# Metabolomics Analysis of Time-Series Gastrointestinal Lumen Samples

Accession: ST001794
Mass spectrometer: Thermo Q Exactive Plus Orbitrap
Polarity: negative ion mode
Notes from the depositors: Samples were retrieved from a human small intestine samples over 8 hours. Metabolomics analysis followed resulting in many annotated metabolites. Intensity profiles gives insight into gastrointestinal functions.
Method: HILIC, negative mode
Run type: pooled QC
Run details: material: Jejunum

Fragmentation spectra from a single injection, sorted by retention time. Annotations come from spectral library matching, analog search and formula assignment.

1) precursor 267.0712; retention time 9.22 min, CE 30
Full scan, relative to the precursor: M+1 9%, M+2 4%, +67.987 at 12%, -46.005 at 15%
59.0122 23 C2H3O2-
71.0124 21 C3H3O2-
75.0071 9 C2H3O3-
85.0277 18 C4H5O2-
87.0071 10 C3H3O3-
89.0228 8 C3H5O3-
95.0121 6 C5H3O2-
113.0227 45 C5H5O3-
249.0603 7 C9H13O8- loss of H2O
267.0711 100 precursor
Annotation: Composition C9H15O9-; not identified further.

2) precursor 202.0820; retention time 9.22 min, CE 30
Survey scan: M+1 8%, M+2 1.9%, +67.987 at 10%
58.0283 8 C2H4NO-
70.0283 19 C3H4NO-
74.0231 100 C2H4NO2-
85.0392 9 C3H5N2O-
87.0547 16 C3H7N2O-
127.0497 10 C5H7N2O2- loss of C2H5NO2
140.0813 31 C6H10N3O- loss of CH2O3
141.0653 32 C6H9N2O2- loss of CH3NO2
185.0554 9 C7H9N2O4- loss of NH3
202.0820 55 precursor
Annotation: Composition C7H12N3O4-; not identified further.

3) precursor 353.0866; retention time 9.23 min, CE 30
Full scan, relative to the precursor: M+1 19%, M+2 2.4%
93.0328 2
135.0434 11 C8H7O2-
161.0228 2 C9H5O3-
173.0440 19 C7H9O5-
179.0335 24 C9H7O4-
191.0546 100 C7H11O6-
198.0753 2
353.0849 5 precursor
Annotation: Level 2: Chlorogenic Acid | C16H18O9 | [M-H]- | O=C(C=Cc1ccc(O)c(O)c1)OC1CC(O)(C(=O)O)CC(O)C1O The isomer Cryptochlorogenic acid (O=C(C=Cc1ccc(O)c(O)c1)OC1C(O)CC(O)(C(=O)O)CC1O) fits about as well.

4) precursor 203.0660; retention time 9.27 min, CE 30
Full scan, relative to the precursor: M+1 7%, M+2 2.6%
74.0232 66 C2H4NO2-
88.0388 100
113.0340 25
115.0861 23 C5H11N2O- loss of C2O4
128.0339 33 C5H6NO3- loss of C2H5NO2
141.0652 37 C6H9N2O2- loss of CH2O3
159.0761 30 C6H11N2O3- loss of CO2
168.0285 38
185.0554 93 C7H9N2O4- loss of H2O
203.0665 29 precursor
Annotation: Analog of Val-Glu (CC(C)C(N)C(=O)NC(CCC(=O)O)C(=O)O); mass difference -42.0470, -C3H6. Likely C7H12N2O5, observed as [M-H]-. The link is tentative.

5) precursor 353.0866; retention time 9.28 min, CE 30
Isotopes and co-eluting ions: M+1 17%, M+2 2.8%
93.0329 2
135.0435 10 C8H7O2- (piece *C=Cc1ccc(O)c(O)c1)
161.0232 2 C9H5O3- (piece *C(=O)C=Cc1ccc(O)c(O)c1)
173.0440 17 C7H9O5- (piece *C1CC(O)(C(=O)O)CC(O)C1O)
179.0335 23 C9H7O4- caffeate
191.0547 100 C7H11O6- quinate
353.0854 5 precursor
Annotation: [M-H]- of Chlorogenic Acid (C16H18O9); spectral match. OC1C(O)CC(O)(C(=O)O)CC1OC(=O)C=Cc1ccc(O)c(O)c1

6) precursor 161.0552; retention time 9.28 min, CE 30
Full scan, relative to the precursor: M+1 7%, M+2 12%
59.0123 7
71.0123 4
73.0278 16
74.0231 40 C2H4NO2- glycinate
85.0277 5
85.0392 5 C3H5N2O- loss of C2H4O3
87.0073 4
87.0548 24 C3H7N2O- loss of C2H2O3
131.0445 100 C4H7N2O3- loss of CH2O
161.0555 14 precursor
Annotation: [M-H]-, C5H10N2O4, NC(CO)C(=O)NCC(=O)O, Serylglycine [level 2]

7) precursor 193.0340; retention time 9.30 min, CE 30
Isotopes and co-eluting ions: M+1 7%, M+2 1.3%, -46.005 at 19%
59.0122 94 C2H3O2-
71.0123 55 C3H3O2-
72.9915 100 C2HO3-
73.0278 32 C3H5O2-
85.0279 52 C4H5O2-
89.0227 23 C3H5O3-
101.0227 27 C4H5O3- loss of C2H4O4
103.0020 18 C3H3O4- loss of C3H6O3
113.0227 93 C5H5O3- loss of CH4O4
193.0341 19 precursor
Annotation: Composition C6H9O7-; not identified further. Class: Organooxygen compounds.

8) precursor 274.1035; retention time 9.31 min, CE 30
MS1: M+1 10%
99.9243 6
102.0546 25 C4H8NO2-
127.0495 41 C5H7N2O2-
128.0337 100 C5H6NO3-
145.0602 96 C5H9N2O3-
146.0440 7 C5H8NO4-
229.9878 4
230.1131 17 C9H16N3O4- loss of CO2
256.0926 23 C10H14N3O5- loss of H2O
274.1031 81 precursor
Annotation: Composition C10H16N3O6-; not identified further.

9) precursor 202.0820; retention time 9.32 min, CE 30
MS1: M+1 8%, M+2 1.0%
70.0282 15 C3H4NO-
74.0228 2
87.0548 54 C3H7N2O-
91.9210 2
96.0074 20 C4H2NO2-
114.0179 39 C4H4NO3- loss of C3H8N2O
140.0818 3
184.0712 100 C7H10N3O3- loss of H2O
202.0822 35 precursor
Annotation: Composition C7H12N3O4-; not identified further.

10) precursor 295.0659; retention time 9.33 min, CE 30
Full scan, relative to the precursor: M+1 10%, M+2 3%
59.0123 93 C2H3O2-
71.0122 95 C3H3O2-
89.0228 100 C3H5O3-
101.0228 24 C4H5O3-
113.0227 22 C5H5O3-
115.0021 34 C4H3O4-
133.0126 85 C4H5O5-
161.0441 11 C6H9O5-
179.0543 33 C6H11O6-
295.0669 9 precursor
Annotation: Composition C10H15O10-; not identified further.

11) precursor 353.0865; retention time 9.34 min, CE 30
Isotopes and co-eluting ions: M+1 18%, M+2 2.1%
93.0328 1
135.0435 11 C8H7O2- (piece *C=Cc1ccc(O)c(O)c1)
161.0219 1 C9H5O3- (piece *C(=O)C=Cc1ccc(O)c(O)c1)
173.0442 17 C7H9O5- (piece *C1CC(O)(C(=O)O)CC(O)C1O)
179.0335 24 C9H7O4- caffeate
191.0547 100 C7H11O6- quinate
202.1923 1
353.0869 4 precursor
Annotation: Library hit: Chlorogenic Acid; C16H18O9; [M-H]-; O=C(C=Cc1ccc(O)c(O)c1)OC1CC(O)(C(=O)O)CC(O)C1O.

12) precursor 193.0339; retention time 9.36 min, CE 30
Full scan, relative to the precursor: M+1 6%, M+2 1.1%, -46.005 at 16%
59.0123 93 C2H3O2-
71.0123 50 C3H3O2-
72.9915 97 C2HO3-
73.0279 31 C3H5O2-
85.0279 64 C4H5O2-
89.0228 19 C3H5O3-
101.0228 29 C4H5O3- loss of C2H4O4
103.0025 22 C3H3O4- loss of C3H6O3
113.0228 100 C5H5O3- loss of CH4O4
193.0334 16 precursor
Annotation: Composition C6H9O7-; not identified further.
